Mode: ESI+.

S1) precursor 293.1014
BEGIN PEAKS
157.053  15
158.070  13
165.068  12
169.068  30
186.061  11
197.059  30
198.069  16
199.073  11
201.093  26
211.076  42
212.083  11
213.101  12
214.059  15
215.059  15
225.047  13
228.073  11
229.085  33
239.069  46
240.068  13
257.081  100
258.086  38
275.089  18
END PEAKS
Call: Main product ions: 275.089 C15H15O5+, 257.081 C15H13O4+, 239.069 C15H11O3+, 229.085 C14H13O3+, 211.076 C14H11O2+, 197.059 C13H9O2+. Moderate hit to Altenuene, c1c(OC)cc2c(c1O)C(=O)OC1(C)CC(O)C(O)C=C21; C15H16O6 as [M+H]+. The formula is firmer than the structure. Elutes at 168 s.

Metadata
Organism listed for the study: Fungi
MS platform: maXis
Study design: A collection of fungal isolates from varied environments profiled by LC-MS on a maXis instrument for the GNPS platform.
Method: maXis
Data set: Fungi Collection
Tags: Fungi
